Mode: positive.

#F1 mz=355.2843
very strong (above 60% of base peak): 85.1014 [C6H13+]	95.0856 [C7H11+]	320.2557	83.0857 [C6H11+]	113.0962 [C7H13O+]	69.0702 [C5H9+]	81.0701 [C6H9+]	97.1011 [C7H13+]. strong (25-60%): 355.2845 [C21H39O4+ precursor]	299.2578 [C18H35O3+ (loss of C3H4O)]	57.0703 [C4H9+]	109.1010 [C8H13+]	308.9001	67.0546 [C5H7+]	263.2380. medium (5-25%): 111.1164 [C8H15+]	135.1168 [C10H15+]	71.0858 [C5H11+].
What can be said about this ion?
The ion is C21H39O4+. Estimated probability 1.00. Observed at 398 s.

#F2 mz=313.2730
very strong (above 60% of base peak): 313.2730 [C19H37O3+ precursor]	57.0703 [C4H9+]	71.0858 [C5H11+]. strong (25-60%): 57.0340 [C3H5O+]	85.1011 [C6H13+]	95.0856 [C7H11+]	81.0702 [C6H9+]. medium (5-25%): 83.0856 [C6H11+]	69.0701 [C5H9+]	109.1011 [C8H13+]	67.0546 [C5H7+]	257.2467 [C16H33O2+ (loss of C3H4O)]	97.1010 [C7H13+]	55.0546 [C4H7+]	218.8692	103.0753 [C5H11O2+]. weak (below 5%): 123.1171 [C9H15+]	89.0599.
What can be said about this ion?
The ion is C19H37O3+. Class: Glycerolipids. Estimated probability 1.00. Observed at 467 s.

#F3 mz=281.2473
very strong (above 60% of base peak): 81.0700 [C6H9+]	95.0855 [C7H11+]	57.0703 [C4H9+]	71.0858 [C5H11+]	69.0702 [C5H9+]	109.1012 [C8H13+]	83.0856 [C6H11+]. strong (25-60%): 67.0546 [C5H7+]	97.1012 [C7H13+]	55.0547 [C4H7+]	133.1011 [C10H13+]	107.0853 [C8H11+]	123.1166 [C9H15+]. medium (5-25%): 93.0697 [C7H9+]	155.1426 [C10H19O+]	245.2257 [C18H29+ (loss of 2 H2O)]	85.1010 [C6H13+]	121.1011 [C9H13+].
Best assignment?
The ion is C18H33O2+. Estimated probability 1.00. Observed at 416 s.
Ranked candidates for C18H34O3 [M+H-H2O]+: 10-Oxooctadecanoic acid, CCCCCCCCC(=O)CCCCCCCCC(=O)O 0.30 | FA 18:1+1O, CCCCCCCCC1OC1CCCCCCCC(=O)O 0.03 | none of these 0.67

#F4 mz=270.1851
very strong (above 60% of base peak): 214.1588 [C15H20N+ (loss of C3H4O)]. strong (25-60%): 57.0339 [C3H5O+]	270.1848 [C18H24NO+ precursor]. medium (5-25%): 215.1621. weak (below 5%): 179.7884	212.1443 [C15H18N+ (loss of C3H6O)].
Annotation?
Likely formula C18H23NO ([M+H]+, ion C18H24NO+). Estimated probability 0.96. Observed at 415 s.

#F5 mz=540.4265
very strong (above 60% of base peak): 340.3215 [C21H42NO2+]. strong (25-60%): 283.2628 [C18H35O2+]	102.0912 [C5H12NO+]	123.1169 [C9H15+]	540.4272 [C31H58NO6+ precursor]. medium (5-25%): 81.0699 [C6H9+]	364.2961	251.0341	251.0692.
Which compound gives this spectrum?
Likely formula C31H57NO6 ([M+H]+, ion C31H58NO6+). Estimated probability 0.95. Observed at 443 s.
Ranked candidates for C31H57NO6 [M+H]+: CCCCCCCCCCCCCCCC(=O)OCCN1C(C)(C)CC(OC(=O)CCC(=O)O)CC1(C)C (in silico) 0.23 | none of these 0.77

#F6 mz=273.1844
very strong (above 60% of base peak): 273.1855 [C18H25O2+ precursor]	255.1744 [C18H23O+ (loss of H2O)]. medium (5-25%): 218.8689	240.1509	249.1657	194.0485	231.8973	144.8262.
What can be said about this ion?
The ion is C18H25O2+. Estimated probability 0.93. Observed at 404 s.
Ranked candidates for C18H24O2 [M+H]+: Galaxolidone, CC1COC(=O)c2cc3c(cc21)C(C)(C)C(C)C3(C)C 0.50 | none of these 0.50

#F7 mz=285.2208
very strong (above 60% of base peak): 285.2207 [C20H29O+ precursor]. strong (25-60%): 129.0698 [C10H9+]. medium (5-25%): 267.2100 [C20H27+ (loss of H2O)]	157.1014 [C12H13+]	183.1170 [C14H15+]	145.1012 [C11H13+]	131.0855 [C10H11+]	241.1949 [C18H25+ (loss of C2H4O)]	201.1273 [C14H17O+ (loss of C6H12)]	201.1640 [C15H21+ (loss of C5H8O)]	171.1163 [C13H15+]	169.1009 [C13H13+]. weak (below 5%): 159.0809 [C11H11O+]	173.0963 [C12H13O+]	197.1315 [C15H17+ (loss of C5H12O)]	211.1484 [C16H19+ (loss of C4H10O)]	155.0852 [C12H11+]	187.1480 [C14H19+ (loss of C6H10O)].
Which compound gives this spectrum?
The ion is C20H29O+. Estimated probability 1.00. Observed at 397 s.

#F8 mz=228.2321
very strong (above 60% of base peak): 228.2321 [C14H30NO+ precursor]. medium (5-25%): 69.0702 [C5H9+]	83.0857 [C6H11+]	70.0653 [C4H8N+]	55.0547 [C4H7+]	84.0808 [C5H10N+]	57.0704 [C4H9+]. weak (below 5%): 97.1013 [C7H13+]	211.1260	73.8935	102.9151.
Which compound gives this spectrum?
Likely formula C14H29NO ([M+H]+, ion C14H30NO+). Estimated probability 0.84. Observed at 471 s.

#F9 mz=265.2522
very strong (above 60% of base peak): 265.2522 [C18H33O+ precursor]. strong (25-60%): 69.0702 [C5H9+]	83.0857 [C6H11+]	95.0855 [C7H11+]	97.1012 [C7H13+]	81.0701 [C6H9+]	247.2410 [C18H31+ (loss of H2O)]	109.1011 [C8H13+]	121.1013 [C9H13+]	135.1171 [C10H15+]	55.0548 [C4H7+]. medium (5-25%): 149.1324 [C11H17+]	57.0703 [C4H9+]	107.0855 [C8H11+]	111.1167 [C8H15+]	67.0545 [C5H7+]	93.0698 [C7H9+]	242.8921.
Identity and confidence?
The ion is C18H33O+. Class: Fatty Acyls. Estimated probability 1.00. Observed at 468 s.

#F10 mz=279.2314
very strong (above 60% of base peak): 81.0700 [C6H9+]	95.0855 [C7H11+]	67.0545 [C5H7+]. strong (25-60%): 109.1012 [C8H13+]	279.2312 [C18H31O2+ precursor]	123.1167 [C9H15+]. medium (5-25%): 57.0703 [C4H9+]	135.1169 [C10H15+]	69.0701 [C5H9+]	137.1325 [C10H17+]	169.1225 [C10H17O2+]	261.2209 [C18H29O+ (loss of H2O)]	121.1010 [C9H13+]	107.0853 [C8H11+]	93.0698 [C7H9+]	119.0855 [C9H11+]	149.0232	83.0854 [C6H11+].
What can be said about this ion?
The ion is C18H31O2+. Class: Fatty Acyls. Estimated probability 1.00. Observed at 410 s.

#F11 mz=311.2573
very strong (above 60% of base peak): 57.0703 [C4H9+]. strong (25-60%): 109.1013 [C8H13+]	279.2318 [C18H31O2+ (loss of CH4O)]	95.0855 [C7H11+]	123.1168 [C9H15+]	81.0700 [C6H9+]. medium (5-25%): 169.1225 [C10H17O2+]	69.0702 [C5H9+]	99.1167 [C7H15+]	137.1323 [C10H17+]	67.0545 [C5H7+]	57.0339 [C3H5O+]	159.9688. weak (below 5%): 85.0650 [C5H9O+]	121.1009 [C9H13+]	83.0859 [C6H11+]	135.1167 [C10H15+]	141.9584.
Identity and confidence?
The ion is C19H35O3+. Estimated probability 0.99. Observed at 462 s.

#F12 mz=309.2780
very strong (above 60% of base peak): 57.0704 [C4H9+]. medium (5-25%): 95.0854 [C7H11+]	81.0700 [C6H9+]	85.0649 [C5H9O+]	309.2778 [C20H37O2+ precursor]	109.1012 [C8H13+]	57.0340 [C3H5O+]	99.1165 [C7H15+]. weak (below 5%): 69.0701 [C5H9+]	286.9215	123.1167	159.9694	114.9237	135.1165	115.0785	107.0854	67.0546	83.0855.
What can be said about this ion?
Tentative composition C20H37O2+. Estimated probability 0.58. Observed at 465 s.

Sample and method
Species: Rattus norvegicus
Instrument: Q Exactive
Preparation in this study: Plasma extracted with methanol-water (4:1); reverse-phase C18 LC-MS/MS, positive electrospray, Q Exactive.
Run details: strain: Sprague-Dawley; extract: methanol-water (4:1); time: day 60; treatment: prebiotic diet; light cycle: circadian disruption; method: C18 reverse phase, positive mode, Q Exactive; latitude and longitude as deposited: 40.10 N, 102.50 W; material: blood plasma
Dataset: ONR Primary - Rat - plasma
